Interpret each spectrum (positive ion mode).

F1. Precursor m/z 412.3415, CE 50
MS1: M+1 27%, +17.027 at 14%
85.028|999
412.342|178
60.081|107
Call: Composition C24H46NO4+; not identified further. Estimated probability 1.00. Observed at 0.9 min.

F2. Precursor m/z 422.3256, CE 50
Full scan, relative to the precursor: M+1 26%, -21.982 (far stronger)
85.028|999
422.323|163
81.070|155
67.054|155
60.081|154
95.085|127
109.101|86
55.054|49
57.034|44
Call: Composition C25H44NO4+; not identified further. Estimated probability 1.00. Observed at 0.9 min.

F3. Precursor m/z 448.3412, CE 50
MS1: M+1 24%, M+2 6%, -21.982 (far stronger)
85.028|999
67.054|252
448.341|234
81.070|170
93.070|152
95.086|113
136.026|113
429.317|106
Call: Peaks explained: 85.028 C4H5O2+, 81.070 C6H9+, 67.054 C5H7+. Composition C27H46NO4+; not identified further. Estimated probability 1.00. Observed at 0.9 min.

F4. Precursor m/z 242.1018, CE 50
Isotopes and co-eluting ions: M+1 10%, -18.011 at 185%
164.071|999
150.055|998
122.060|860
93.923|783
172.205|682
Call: Main product ions: 164.071 C9H10NO2+, 150.055 C8H8NO2+, 122.060 C7H8NO+. Composition C11H16NO5+; not identified further. Estimated probability 0.95. Observed at 0.9 min.
Ranked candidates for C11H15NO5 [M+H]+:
  CC(=O)OCC1NC(C(C)=O)=CC(=O)CC1O (in silico): 9%
  COCc1ccc(C=O)n1CC(O)CC(=O)O (in silico): 3%
  none of these: 88%

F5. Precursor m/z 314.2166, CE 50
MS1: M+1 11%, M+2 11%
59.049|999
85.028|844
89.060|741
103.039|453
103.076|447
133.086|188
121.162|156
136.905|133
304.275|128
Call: Likely formula C13H28O7 ([M+NH4]+, ion C13H32NO7+). Estimated probability 0.98. Observed at 0.9 min.
Ranked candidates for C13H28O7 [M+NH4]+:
  hexaethylene glycol monomethyl ether, COCCOCCOCCOCCOCCOCCO: 43%
  COCCOCCOCCOCCOCC(OC)OC (in silico): 5%
  none of these: 52%

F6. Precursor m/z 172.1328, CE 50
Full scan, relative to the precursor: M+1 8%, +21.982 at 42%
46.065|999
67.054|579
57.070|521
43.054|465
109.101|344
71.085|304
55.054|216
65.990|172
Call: Likely formula C9H17NO2 ([M+H]+, ion C9H18NO2+). Estimated probability 0.97. Observed at 0.9 min.
Ranked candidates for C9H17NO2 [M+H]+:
  gabapentin, NCC1(CC(=O)O)CCCCC1: 9%
  NC(CC1CCCCC1)C(=O)O: 4%
  5-butylpyrrolidine-2-carboxylic acid, CCCCC1CCC(C(=O)O)N1: 3%
  none of these: 84%

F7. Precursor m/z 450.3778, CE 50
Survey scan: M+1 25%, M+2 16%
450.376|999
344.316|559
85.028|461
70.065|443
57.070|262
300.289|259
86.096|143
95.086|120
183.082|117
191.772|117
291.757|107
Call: Best ion formula, uncertain: C24H52NO6+. Estimated probability 0.59. Observed at 0.9 min.

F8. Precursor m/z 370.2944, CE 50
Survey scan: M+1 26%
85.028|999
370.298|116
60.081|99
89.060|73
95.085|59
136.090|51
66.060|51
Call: Main product ions: 95.085 C7H11+, 85.028 C4H5O2+, 60.081 C3H10N+. Composition C21H40NO4+; not identified further. Estimated probability 1.00. Observed at 0.9 min.

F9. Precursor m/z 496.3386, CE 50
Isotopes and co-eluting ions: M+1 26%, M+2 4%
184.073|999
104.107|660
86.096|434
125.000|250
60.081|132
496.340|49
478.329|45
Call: LPC 16:0, C24H50NO7P, [M+H]+; lysophosphatidylcholine by its class-specific fragments. Observed at 0.9 min.

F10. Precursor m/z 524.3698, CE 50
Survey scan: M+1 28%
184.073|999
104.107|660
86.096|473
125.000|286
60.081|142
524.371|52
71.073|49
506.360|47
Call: Main product ions: 184.073 C5H15NO4P+, 104.107 C5H14NO+. [M+H]+ of LPC 18:0, C26H54NO7P (rule-based lipid annotation). The spectrum gives chain length, not branching or attachment site. Observed at 0.9 min.

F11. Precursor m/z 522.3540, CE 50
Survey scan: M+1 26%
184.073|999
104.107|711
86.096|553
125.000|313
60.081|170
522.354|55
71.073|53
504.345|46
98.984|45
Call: Level 3: LPC 18:1 | C26H52NO7P | [M+H]+. Observed at 0.9 min.

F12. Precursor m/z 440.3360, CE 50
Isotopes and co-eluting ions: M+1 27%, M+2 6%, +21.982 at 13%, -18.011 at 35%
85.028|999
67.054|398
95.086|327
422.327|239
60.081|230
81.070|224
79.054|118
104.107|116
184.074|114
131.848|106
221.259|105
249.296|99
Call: Peaks explained: 422.327 C25H44NO4+, 95.086 C7H11+, 85.028 C4H5O2+, 81.070 C6H9+, 67.054 C5H7+, 60.081 C3H10N+. Level 3: CAR 18:2;O | C25H45NO5 | [M+H]+. Observed at 0.9 min.

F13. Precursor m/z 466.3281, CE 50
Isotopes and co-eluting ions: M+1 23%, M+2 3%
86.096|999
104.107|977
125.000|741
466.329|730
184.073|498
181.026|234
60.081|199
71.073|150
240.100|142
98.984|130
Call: [M+H]+ of LPC O-15:1, C23H48NO6P. Estimated probability 0.99. Observed at 0.9 min.

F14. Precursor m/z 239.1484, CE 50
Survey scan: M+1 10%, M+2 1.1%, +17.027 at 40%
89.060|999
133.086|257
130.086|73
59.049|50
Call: Composition C10H23O6+; not identified further. Estimated probability 1.00. Observed at 1.0 min.

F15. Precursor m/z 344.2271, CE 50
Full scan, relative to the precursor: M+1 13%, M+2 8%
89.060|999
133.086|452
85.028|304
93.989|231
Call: Peaks explained: 133.086 C6H13O3+, 89.060 C4H9O2+, 85.028 C4H5O2+. Best structure, with high confidence: heptaethylene glycol, OCCOCCOCCOCCOCCOCCOCCO (C14H30O8, [M+NH4]+). Likely class: Organooxygen compounds. Estimated probability 0.96. Observed at 1.0 min.
Ranked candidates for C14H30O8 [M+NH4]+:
  heptaethylene glycol, OCCOCCOCCOCCOCCOCCOCCO: 96%
  none of these: 4%

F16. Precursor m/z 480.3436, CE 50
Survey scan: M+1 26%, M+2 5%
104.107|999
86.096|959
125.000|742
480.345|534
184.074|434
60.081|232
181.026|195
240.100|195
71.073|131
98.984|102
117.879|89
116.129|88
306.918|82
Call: Likely formula C24H50NO6P ([M+H]+, ion C24H51NO6P+). Estimated probability 0.94. Observed at 1.0 min.

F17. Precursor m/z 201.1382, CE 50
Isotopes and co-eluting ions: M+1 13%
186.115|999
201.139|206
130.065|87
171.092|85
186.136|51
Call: Likely formula C13H16N2 ([M+H]+, ion C13H17N2+). Estimated probability 0.89. Observed at 1.0 min.

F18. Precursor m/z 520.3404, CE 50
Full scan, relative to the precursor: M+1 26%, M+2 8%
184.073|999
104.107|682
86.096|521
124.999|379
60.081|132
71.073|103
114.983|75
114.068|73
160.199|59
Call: LPC 18:2, C26H50NO7P, [M+H]+; lysophosphatidylcholine by its class-specific fragments. Observed at 1.0 min.

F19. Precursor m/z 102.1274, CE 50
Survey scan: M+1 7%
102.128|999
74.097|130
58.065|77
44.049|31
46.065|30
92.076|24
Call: Composition C6H16N+; not identified further. Estimated probability 1.00. Observed at 1.0 min.

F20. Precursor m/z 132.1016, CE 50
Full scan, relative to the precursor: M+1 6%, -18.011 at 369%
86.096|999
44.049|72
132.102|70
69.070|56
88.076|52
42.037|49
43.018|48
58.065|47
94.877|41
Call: Composition C6H14NO2+; not identified further. Likely class: Carboxylic acids and derivatives. Estimated probability 1.00. Observed at 1.0 min.

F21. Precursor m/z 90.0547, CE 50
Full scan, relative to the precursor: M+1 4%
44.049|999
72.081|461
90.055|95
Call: Composition C3H8NO2+; not identified further. Possibly formed in the source. Estimated probability 1.00. Observed at 1.0 min.

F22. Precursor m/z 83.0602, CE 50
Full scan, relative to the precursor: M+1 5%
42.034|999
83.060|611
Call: Composition C4H7N2+; not identified further. Estimated probability 0.99. Observed at 1.0 min.

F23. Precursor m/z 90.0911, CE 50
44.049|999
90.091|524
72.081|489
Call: Assigned ions: 72.081 C4H10N+, 44.049 C2H6N+. Likely formula C4H11NO ([M+H]+, ion C4H12NO+). Estimated probability 0.99. Observed at 1.0 min.
Ranked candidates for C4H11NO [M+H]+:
  2-(ethylamino)ethanol, CCNCCO: 27%
  Dimethylethanolamine, CN(C)CCO: 25%
  3-(methylamino)propan-1-ol, CNCCCO: 5%
  none of these: 43%

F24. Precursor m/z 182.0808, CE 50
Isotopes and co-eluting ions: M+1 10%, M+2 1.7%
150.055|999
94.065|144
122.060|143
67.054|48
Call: Main product ions: 150.055 C8H8NO2+, 94.065 C6H8N+. Likely formula C9H11NO3 ([M+H]+, ion C9H12NO3+). Estimated probability 0.98. Observed at 1.1 min.
Ranked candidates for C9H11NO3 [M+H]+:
  3-hydroxy-5-(methoxymethyl)-2-methylpyridine-4-carbaldehyde, COCc1cnc(C)c(O)c1C=O: 13%
  1-methoxy-6-methyl-1,3-dihydrofuro[3,4-c]pyridin-7-ol, COC1OCc2cnc(C)c(O)c21: 7%
  none of these: 80%

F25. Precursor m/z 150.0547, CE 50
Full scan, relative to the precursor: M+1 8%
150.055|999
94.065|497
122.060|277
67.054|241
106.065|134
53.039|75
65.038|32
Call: Composition C8H8NO2+; not identified further. Estimated probability 1.00. Observed at 1.1 min.

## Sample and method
Organism or sample type: Homo sapiens (uninfected)
MS platform: Thermo Orbitrap Exploris 240
Run details: time: 12 h; treatment: vehicle (DMSO); material: red blood cells; health: uninfected; chromatography: HILIC; Atlantis Premier BEH Z-HILIC (100 x 2.1mm, 1.7um)
Title: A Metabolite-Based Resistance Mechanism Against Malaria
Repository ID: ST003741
